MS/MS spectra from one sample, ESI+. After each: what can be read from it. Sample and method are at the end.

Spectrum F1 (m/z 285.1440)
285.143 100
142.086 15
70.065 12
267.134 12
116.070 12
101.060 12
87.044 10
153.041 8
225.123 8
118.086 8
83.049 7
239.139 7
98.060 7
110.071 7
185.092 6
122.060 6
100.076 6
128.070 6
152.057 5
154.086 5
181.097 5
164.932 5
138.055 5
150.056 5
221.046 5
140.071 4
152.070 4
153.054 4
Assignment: C13H21N2O5+; most likely C13H20N2O5 as [M+H]+. No structure assigned. Eluted at 0.4 min.
Fragment ions: m/z 70.065 C4H8N+; m/z 83.049 C5H7O+; m/z 87.044 C4H7O2+; m/z 98.060 C5H8NO+; m/z 100.076 C5H10NO+; m/z 101.060 C5H9O2+; m/z 116.070 C5H10NO2+; m/z 118.086 C5H12NO2+; m/z 122.060 C7H8NO+; m/z 128.070 C6H10NO2+; m/z 138.055 C7H8NO2+; m/z 140.071 C7H10NO2+; m/z 142.086 C7H12NO2+; m/z 150.056 C8H8NO2+; m/z 152.070 C8H10NO2+; m/z 153.054 C8H9O3+; m/z 154.086 C8H12NO2+; m/z 181.097 C9H13N2O2+; m/z 185.092 C8H13N2O3+; m/z 225.123 C11H17N2O3+ loss of C2H4O2; m/z 239.139 C12H19N2O3+ loss of CH2O2; m/z 267.134 C13H19N2O4+ loss of H2O; m/z 285.143 C13H21N2O5+ precursor

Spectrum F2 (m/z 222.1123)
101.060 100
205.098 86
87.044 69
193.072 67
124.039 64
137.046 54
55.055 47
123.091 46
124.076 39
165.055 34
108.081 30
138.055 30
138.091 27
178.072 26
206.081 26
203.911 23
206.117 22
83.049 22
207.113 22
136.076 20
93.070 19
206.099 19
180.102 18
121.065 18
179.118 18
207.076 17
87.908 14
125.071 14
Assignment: The ion is C12H16NO3+. Eluted at 0.4 min.
Fragment ions: m/z 55.055 C4H7+; m/z 83.049 C5H7O+; m/z 87.044 C4H7O2+; m/z 93.070 C7H9+; m/z 101.060 C5H9O2+; m/z 108.081 C7H10N+; m/z 121.065 C8H9O+; m/z 124.039 C6H6NO2+ loss of C6H10O; m/z 124.076 C7H10NO+ loss of C5H6O2; m/z 136.076 C8H10NO+ loss of C4H6O2; m/z 138.055 C7H8NO2+ loss of C5H8O; m/z 138.091 C8H12NO+ loss of C4H4O2; m/z 165.055 C9H9O3+ loss of C3H7N; m/z 180.102 C10H14NO2+ loss of C2H2O; m/z 206.081 C11H12NO3+ loss of CH4

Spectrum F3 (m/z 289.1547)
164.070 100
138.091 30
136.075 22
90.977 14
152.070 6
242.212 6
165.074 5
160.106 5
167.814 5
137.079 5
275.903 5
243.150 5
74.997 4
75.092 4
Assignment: The ion is C16H21N2O3+. Eluted at 3.1 min.
Fragment ions: m/z 75.092 C3H11N2+; m/z 136.075 C8H10NO+; m/z 138.091 C8H12NO+; m/z 152.070 C8H10NO2+; m/z 164.070 C9H10NO2+; m/z 243.150 C15H19N2O+ loss of CH2O2

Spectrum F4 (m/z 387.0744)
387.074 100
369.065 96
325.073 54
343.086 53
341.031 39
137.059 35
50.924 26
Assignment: Formula only (level 4): ion C15H9F2N8O3+; adduct uncertain. Eluted at 3.4 min.
Fragment ions: m/z 343.086 C14H9F2N8O+ loss of CO2; m/z 369.065 C15H7F2N8O2+ loss of H2O; m/z 387.074 C15H9F2N8O3+ precursor

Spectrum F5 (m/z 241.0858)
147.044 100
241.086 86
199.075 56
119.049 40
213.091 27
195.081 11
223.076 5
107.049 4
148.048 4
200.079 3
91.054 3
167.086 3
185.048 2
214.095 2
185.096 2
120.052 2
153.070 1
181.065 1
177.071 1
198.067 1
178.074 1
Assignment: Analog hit: p-coumaric acid | O=C(O)C=Cc1ccc(O)cc1 | [M+H]+ | delta +76.0313 | +C6H4. 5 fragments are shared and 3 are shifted. Likely C15H12O3, observed as [M+H]+. The link is tentative. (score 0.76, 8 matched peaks). Eluted at 3.6 min.
Fragment ions: m/z 91.054 C7H7+; m/z 119.049 C8H7O+; m/z 147.044 C9H7O2+ loss of C6H6O; m/z 153.070 C12H9+ loss of C3H4O3; m/z 167.086 C13H11+ loss of C2H2O3; m/z 195.081 C14H11O+ loss of CH2O2; m/z 199.075 C13H11O2+ loss of C2H2O; m/z 241.086 C15H13O3+ precursor

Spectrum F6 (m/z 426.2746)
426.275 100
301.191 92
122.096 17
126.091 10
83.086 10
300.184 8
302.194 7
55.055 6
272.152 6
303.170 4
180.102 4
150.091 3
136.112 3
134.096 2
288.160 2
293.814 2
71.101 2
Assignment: Ion formula probably C25H36N3O3+. Eluted at 4.1 min.
Fragment ions: m/z 55.055 C4H7+; m/z 83.086 C6H11+; m/z 122.096 C8H12N+; m/z 126.091 C7H12NO+; m/z 301.191 C18H25N2O2+; m/z 303.170 C17H23N2O3+; m/z 426.275 C25H36N3O3+ precursor

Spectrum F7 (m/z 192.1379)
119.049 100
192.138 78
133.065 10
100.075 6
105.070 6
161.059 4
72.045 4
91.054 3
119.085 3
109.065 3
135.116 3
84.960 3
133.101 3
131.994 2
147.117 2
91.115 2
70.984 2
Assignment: The ion is C12H18NO+. Class: Benzene and substituted derivatives. Eluted at 4.4 min.
Fragment ions: m/z 100.075 C5H10NO+ loss of C7H8; m/z 105.070 C8H9+ loss of C4H9NO; m/z 119.049 C8H7O+ loss of C4H11N; m/z 133.065 C9H9O+ loss of C3H9N; m/z 192.138 C12H18NO+ precursor

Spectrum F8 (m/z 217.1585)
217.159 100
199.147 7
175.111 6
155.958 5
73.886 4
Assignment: The ion is C15H21O+. Eluted at 4.6 min.
Ranked candidates: 2,2,4-trimethyl-5-prop-2-enyl-3,5-dihydrochromene, C=CCC1C=CC=C2OC(C)(C)CC(C)=C21 as [M+H]+: 15%; 8-isopropyl-2,5-dimethyl-tetralin-1,2-diol, Cc1ccc(C(C)C)c2c1CCC(C)(O)C2O as [M+H-H2O]+: 3%; none of these: 82%
Fragment ions: m/z 175.111 C12H15O+ loss of C3H6; m/z 199.147 C15H19+ loss of H2O; m/z 217.159 C15H21O+ precursor

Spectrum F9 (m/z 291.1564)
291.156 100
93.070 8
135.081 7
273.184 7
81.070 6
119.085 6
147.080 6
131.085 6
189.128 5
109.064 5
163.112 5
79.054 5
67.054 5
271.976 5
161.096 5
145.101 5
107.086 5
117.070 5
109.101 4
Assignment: The ion is C15H24NaO4+. This ion alone may not settle the call. Eluted at 4.9 min.
Fragment ions: m/z 67.054 C5H7+; m/z 79.054 C6H7+; m/z 81.070 C6H9+; m/z 93.070 C7H9+; m/z 107.086 C8H11+; m/z 109.064 C7H9O+; m/z 109.101 C8H13+; m/z 117.070 C9H9+; m/z 119.085 C9H11+; m/z 131.085 C10H11+; m/z 135.081 C9H11O+; m/z 145.101 C11H13+; m/z 147.080 C10H11O+; m/z 161.096 C11H13O+; m/z 163.112 C11H15O+; m/z 189.128 C13H17O+; m/z 291.156 C15H24NaO4+ precursor

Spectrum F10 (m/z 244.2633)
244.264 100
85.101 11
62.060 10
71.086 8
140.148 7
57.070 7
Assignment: C15H34NO+; most likely C15H33NO as [M+H]+. No structure assigned. Eluted at 5.2 min.
Ranked candidates for C15H33NO [M+H]+: 2-(tridecan-2-ylamino)ethanol, CCCCCCCCCCCC(C)NCCO: 40%; none of these: 60%
Fragment ions: m/z 57.070 C4H9+; m/z 62.060 C2H8NO+; m/z 71.086 C5H11+; m/z 85.101 C6H13+; m/z 244.264 C15H34NO+ precursor

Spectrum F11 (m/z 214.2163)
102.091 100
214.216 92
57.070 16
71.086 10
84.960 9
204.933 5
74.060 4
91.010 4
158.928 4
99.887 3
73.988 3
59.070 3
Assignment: C13H28NO+; most likely C13H27NO as [M+H]+. No structure assigned. Eluted at 5.8 min.
Ranked candidates for C13H27NO [M+H]+: N-octylpentanamide, CCCCCCCCNC(=O)CCCC: 10%; none of these: 90%
Fragment ions: m/z 57.070 C4H9+; m/z 71.086 C5H11+; m/z 102.091 C5H12NO+; m/z 214.216 C13H28NO+ precursor

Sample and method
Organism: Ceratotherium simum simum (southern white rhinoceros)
Mass spectrometer: Q Exactive
Preparation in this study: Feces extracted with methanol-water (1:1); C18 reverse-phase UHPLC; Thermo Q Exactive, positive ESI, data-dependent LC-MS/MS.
Run details: setting: zoo; material: feces; sex: female; health: healthy; method: C18 reverse phase, positive ESI, Q Exactive; latitude and longitude as deposited: 32.88 N, 117.23 W; extract: methanol-water (1:1)
Study: SD Zoo - Rhino fecal samples 2019
Accession: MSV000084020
